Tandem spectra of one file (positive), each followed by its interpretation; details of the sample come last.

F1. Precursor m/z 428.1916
89.0598 <28> "C4H9O2+" / 117.0547 <21> "C5H9O3+" / 182.0448 <20> "C8H8NO4+" / 199.1122 <20> "C14H15O+" / 241.1234 <20> / 243.1021 <20> /
245.1170 <23> "C15H17O3+" / 259.0977 <19> / 269.1172 <28> "C17H17O3+" / 273.1122 <28> / 287.0910 <21> / 287.1278 <32> "C17H19O4+" /
297.1122 <25> "C18H17O4+" / 301.1070 <27> "C17H17O5+" / 301.1427 <27> / 315.1227 <42> "C18H19O5+" / 319.1180 <25> "C17H19O6+" / 329.1383 <46> "C19H21O5+ loss of CH9NO4" /
333.0966 <27> "C17H17O7+ loss of C3H13NO2" / 333.1337 <40> "C18H21O6+ loss of C2H9NO3" / 343.1181 <24> "C19H19O6+ loss of CH11NO3" / 347.1123 <30> "C18H19O7+ loss of C2H11NO2" / 347.1494 <74> "C19H23O6+ loss of CH7NO3" / 351.1455 <27> /
357.1335 <29> "C20H21O6+ loss of H9NO3" / 361.1288 <42> "C19H21O7+ loss of CH9NO2" / 365.1227 <37> "C18H21O8+ loss of C2H9NO" / 365.1611 <41> / 375.1013 <21> / 375.1442 <78> "C20H23O7+ loss of 2 H2O + NH3" /
379.1408 <35> / 393.1161 <43> / 393.1553 <100> "C20H25O8+ loss of H2O + NH3" / 411.1250 <23> / 411.1714 <51> / 428.1928 <24> "C20H30NO9+ (precursor)"
Interpretation: Likely formula C20H26O9 ([M+NH4]+, ion C20H30NO9+). Estimated probability 0.96. Retention time: 4.8 min.

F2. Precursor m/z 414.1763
87.0441 <3> / 89.0599 <12> "C4H9O2+" / 99.0441 <24> "C5H7O2+" / 115.0391 <10> "C5H7O3+" / 117.0548 <4> / 133.0860 <8> "C6H13O3+" /
145.0497 <5> "C6H9O4+" / 159.0654 <100> "C7H11O4+" / 189.0758 <3> / 227.1069 <3> / 229.1224 <3> / 231.1021 <3> /
233.1001 <3> / 241.1227 <2> / 245.1174 <3> / 255.1017 <3> / 273.1121 <5> "C16H17O4+" / 287.1278 <5> "C17H19O4+" /
291.1225 <3> / 301.1069 <4> / 305.1387 <3> / 315.1225 <4> / 319.1180 <6> "C17H19O6+ loss of C2H9NO3" / 333.1333 <8> "C18H21O6+ loss of CH7NO3" /
337.1289 <4> / 343.1168 <3> / 343.1553 <3> / 347.1136 <4> "C18H19O7+ loss of CH9NO2" / 351.1443 <7> "C18H23O7+ loss of CH5NO2" / 361.1279 <8> "C19H21O7+ loss of 2 H2O + NH3" /
361.1662 <5> / 365.1243 <5> "C18H21O8+ loss of CH7NO" / 379.1388 <13> "C19H23O8+ loss of H2O + NH3" / 379.1771 <5> / 397.1503 <8> "C19H25O9+ loss of NH3" / 414.1703 <3>
Interpretation: Likely formula C19H24O9 ([M+NH4]+, ion C19H28NO9+). Estimated probability 0.90. Retention time: 4.8 min.

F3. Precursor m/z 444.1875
83.0494 <6> "C5H7O+" / 86.0965 <4> / 87.0443 <10> "C4H7O2+" / 89.0599 <100> "C4H9O2+" / 99.0442 <4> / 101.0599 <9> "C5H9O2+" /
117.0550 <4> / 127.0755 <54> "C7H11O2+" / 131.0705 <4> "C6H11O3+" / 133.0861 <78> "C6H13O3+" / 177.1125 <19> "C8H17O4+" / 215.1076 <3> /
221.1391 <5> "C10H21O5+" / 229.0859 <3> / 243.1018 <3> / 257.1173 <4> / 271.0966 <3> / 275.1277 <3> /
285.1118 <5> "C17H17O4+" / 299.1283 <3> / 303.1223 <6> "C17H19O5+" / 313.1066 <3> / 317.1385 <4> "C18H21O5+" / 331.1172 <7> "C18H19O6+" /
345.1335 <6> "C19H21O6+ loss of CH9NO4" / 349.1283 <6> "C18H21O7+ loss of C2H9NO3" / 359.1120 <4> / 363.1441 <8> "C19H23O7+ loss of CH7NO3" / 373.1263 <4> / 377.1229 <6> "C19H21O8+ loss of CH9NO2" /
381.1579 <5> / 391.1367 <9> / 395.1328 <5> "C19H23O9+ loss of CH7NO" / 409.1514 <13> / 409.2422 <26> / 427.1600 <4> "C20H27O10+ loss of NH3"
Interpretation: Likely formula C20H26O10 ([M+NH4]+, ion C20H30NO10+). Estimated probability 0.94. Retention time: 4.8 min.

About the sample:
Source given for the study: environmental samples
MS platform: Q Exactive
Extract: solid-phase extraction (PPL)
Setting: coral reef, Moorea
Material: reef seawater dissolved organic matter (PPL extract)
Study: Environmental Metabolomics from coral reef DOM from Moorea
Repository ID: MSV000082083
